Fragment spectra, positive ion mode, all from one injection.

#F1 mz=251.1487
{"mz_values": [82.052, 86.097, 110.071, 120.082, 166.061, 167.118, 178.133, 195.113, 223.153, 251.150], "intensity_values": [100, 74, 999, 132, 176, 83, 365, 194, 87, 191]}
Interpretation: Best ion formula, uncertain: C12H19N4O2+. Class: Carboxylic acids and derivatives. It comes off at 0.6 min.
Peak formulas, by exact mass: 251.150: precursor; 223.153: C11H19N4O+ (CO lost); 195.113: C10H15N2O2+ (C2H4N2 lost); 178.133: C10H16N3+ (C2H3NO2 lost); 167.118: C9H15N2O+ (C3H4N2O lost); 166.061: C7H8N3O2+ (C5H11N lost); 110.071: C5H8N3+; 86.097: C5H12N+

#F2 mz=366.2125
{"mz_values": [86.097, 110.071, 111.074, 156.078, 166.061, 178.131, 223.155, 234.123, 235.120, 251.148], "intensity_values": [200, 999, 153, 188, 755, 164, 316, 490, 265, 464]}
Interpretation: Ion C17H28N5O4+, likely [M+H]+ of C17H27N5O4; structure open. It comes off at 0.9 min.
Peak formulas, by exact mass: 251.148: C12H19N4O2+; 234.123: C12H16N3O2+; 223.155: C11H19N4O+; 166.061: C7H8N3O2+; 110.071: C5H8N3+; 86.097: C5H12N+
Candidates for C17H27N5O4 [M+H]+, with the chance of each: CC(C)CC(N)C(=O)NC(Cc1cnc[nH]1)C(=O)N1CCCC1C(=O)O, p=47%; CCC(C)C(N)C(=O)NC(Cc1cnc[nH]1)C(=O)N1CCCC1C(=O)O, p=11%; other, p=42%

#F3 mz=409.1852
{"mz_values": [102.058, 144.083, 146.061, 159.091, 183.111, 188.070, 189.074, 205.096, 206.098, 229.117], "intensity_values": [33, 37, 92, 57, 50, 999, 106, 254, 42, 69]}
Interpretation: Composition C22H25N4O4+; not identified further. Class: Indoles and derivatives. It comes off at 1.5 min.
Peak formulas, by exact mass: 229.117: C10H17N2O4+; 205.096: C11H13N2O2+; 188.070: C11H10NO2+; 183.111: C9H15N2O2+; 159.091: C10H11N2+; 146.061: C9H8NO+
Candidates for C11H12N2O2 [2M+H]+, with the chance of each: Tryptophan, NC(Cc1c[nH]c2ccccc12)C(=O)O, p=30%; other, p=70%

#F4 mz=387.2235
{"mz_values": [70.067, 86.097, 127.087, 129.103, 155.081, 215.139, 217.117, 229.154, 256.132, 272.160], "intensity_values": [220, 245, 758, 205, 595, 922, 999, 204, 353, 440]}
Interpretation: Ion C17H31N4O6+, likely [M+H]+ of C17H30N4O6; structure open. Class: Polypeptides. It comes off at 2.0 min.
Peak formulas, by exact mass: 272.160: C12H22N3O4+; 256.132: C16H18NO2+; 229.154: C11H21N2O3+; 217.117: C9H17N2O4+; 215.139: C10H19N2O3+; 155.081: C7H11N2O2+; 127.087: C6H11N2O+; 86.097: C5H12N+

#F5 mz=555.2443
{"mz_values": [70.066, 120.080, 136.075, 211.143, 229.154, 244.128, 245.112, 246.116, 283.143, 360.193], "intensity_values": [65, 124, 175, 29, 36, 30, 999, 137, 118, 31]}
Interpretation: Ion C28H35N4O8+, likely [M+H]+ of C28H34N4O8; structure open. Class: Polypeptides. It comes off at 2.7 min.
Peak formulas, by exact mass: 283.143: C17H19N2O2+; 245.112: C10H17N2O5+; 136.075: C8H10NO+; 120.080: C8H10N+; 70.066: C4H8N+
Candidates for C28H34N4O8 [M+H]+, with the chance of each: NC(Cc1ccccc1)C(=O)NC(Cc1ccc(O)cc1)C(=O)N1CCCC1C(=O)NC(CCC(=O)O)C(=O)O (in silico), p=20%; NC(Cc1ccc(O)cc1)C(=O)NC(Cc1ccccc1)C(=O)N1CCCC1C(=O)NC(CCC(=O)O)C(=O)O (in silico), p=3%; other, p=77%

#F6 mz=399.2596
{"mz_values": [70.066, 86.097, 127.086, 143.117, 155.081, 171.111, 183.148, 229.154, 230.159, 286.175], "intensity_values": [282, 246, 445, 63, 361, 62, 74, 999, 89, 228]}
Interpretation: Ion C19H35N4O5+, likely [M+H]+ of C19H34N4O5; structure open. Class: Polypeptides. It comes off at 2.9 min.
Peak formulas, by exact mass: 286.175: C13H24N3O4+; 229.154: C11H21N2O3+; 183.148: C10H19N2O+; 171.111: C8H15N2O2+; 155.081: C7H11N2O2+; 143.117: C7H15N2O+; 127.086: C6H11N2O+; 86.097: C5H12N+; 70.066: C4H8N+
Candidates for C19H34N4O5 [M+H]+, with the chance of each: CC(C)CC(N)C(=O)NCC(=O)N1CCCC1C(=O)NC(CC(C)C)C(=O)O (in silico), p=4%; CCC(C)C(NC(=O)C1CCCN1C(=O)CNC(=O)C(N)CC(C)C)C(=O)O (in silico), p=3%; CCC(C)C(N)C(=O)NCC(=O)N1CCCC1C(=O)NC(CC(C)C)C(=O)O (in silico), p=3%; other, p=90%

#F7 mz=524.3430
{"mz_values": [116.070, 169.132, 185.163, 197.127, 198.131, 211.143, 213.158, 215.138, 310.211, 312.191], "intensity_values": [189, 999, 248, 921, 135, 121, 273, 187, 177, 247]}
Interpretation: Ion C26H46N5O6+, likely [M+H]+ of C26H45N5O6; structure open. Class: Polypeptides. It comes off at 3.0 min.
Peak formulas, by exact mass: 312.191: C15H26N3O4+; 310.211: C16H28N3O3+; 215.138: C10H19N2O3+; 213.158: C11H21N2O2+; 211.143: C11H19N2O2+; 197.127: C10H17N2O2+; 185.163: C10H21N2O+; 169.132: C9H17N2O+; 116.070: C5H10NO2+
Candidates for C26H45N5O6 [M+H]+, with the chance of each: CC(C)CC(NC(=O)C(N)C(C)C)C(=O)N1CCCC1C(=O)NC(C(=O)N1CCCC1C(=O)O)C(C)C, p=45%; CCC(C)C(NC(=O)C(N)C(C)C)C(=O)N1CCCC1C(=O)NC(C(=O)N1CCCC1C(=O)O)C(C)C (in silico), p=5%; other, p=50%

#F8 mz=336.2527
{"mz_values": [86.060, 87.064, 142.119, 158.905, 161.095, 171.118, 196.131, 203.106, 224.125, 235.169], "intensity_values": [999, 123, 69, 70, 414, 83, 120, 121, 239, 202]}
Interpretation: Composition C20H34NO3+; not identified further. It comes off at 7.0 min.
Peak formulas, by exact mass: 235.169: C15H23O2+; 196.131: C11H18NO2+; 161.095: C11H13O+; 86.060: C4H8NO+

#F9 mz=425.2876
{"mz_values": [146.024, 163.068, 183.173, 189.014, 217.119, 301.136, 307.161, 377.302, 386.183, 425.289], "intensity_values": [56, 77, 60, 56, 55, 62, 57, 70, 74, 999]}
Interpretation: Not annotated. It comes off at 8.6 min.

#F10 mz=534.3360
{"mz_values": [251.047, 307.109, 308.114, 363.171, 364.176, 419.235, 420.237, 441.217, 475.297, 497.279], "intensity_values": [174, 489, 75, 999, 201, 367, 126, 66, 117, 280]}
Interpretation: Ion C30H49NO5P+, likely [M+NH4]+ of C30H45O5P; structure open. It comes off at 10.1 min.
Peak formulas, by exact mass: 475.297: C28H44O4P+ (C2H5NO lost); 419.235: C24H36O4P+; 363.171: C20H28O4P+; 307.109: C16H20O4P+
Candidates for C30H45O5P [M+NH4]+, with the chance of each: CC(=O)OP(=O)(Oc1ccc(C(C)(C)C)cc1C(C)(C)C)Oc1ccc(C(C)(C)C)cc1C(C)(C)C (in silico), p=22%; other, p=78%

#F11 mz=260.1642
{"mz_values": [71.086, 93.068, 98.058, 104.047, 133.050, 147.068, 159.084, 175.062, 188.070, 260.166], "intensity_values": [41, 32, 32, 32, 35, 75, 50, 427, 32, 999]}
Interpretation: C16H21NO2, [M+H]+: 2-heptyl-3-hydroxy-4(1H)-Quinolone or an isomer (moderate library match). c12ccccc1c(=O)c(O)c(CCCCCCC)[nH]2. Class: Organoheterocyclic compounds / Quinolines and derivatives. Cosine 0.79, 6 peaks. It comes off at 10.3 min.
Peak formulas, by exact mass: 260.166: precursor; 188.070: C11H10NO2+ (C5H12 lost)

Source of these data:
Mass spectrometer: impact
Run type: medium control
Setting: static 24-well plate, 37 C
Time: 72 h
Medium: LB
Study: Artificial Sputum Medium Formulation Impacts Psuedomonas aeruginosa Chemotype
Tags: artificial sputum medium, ASM, Biofilm
Accession: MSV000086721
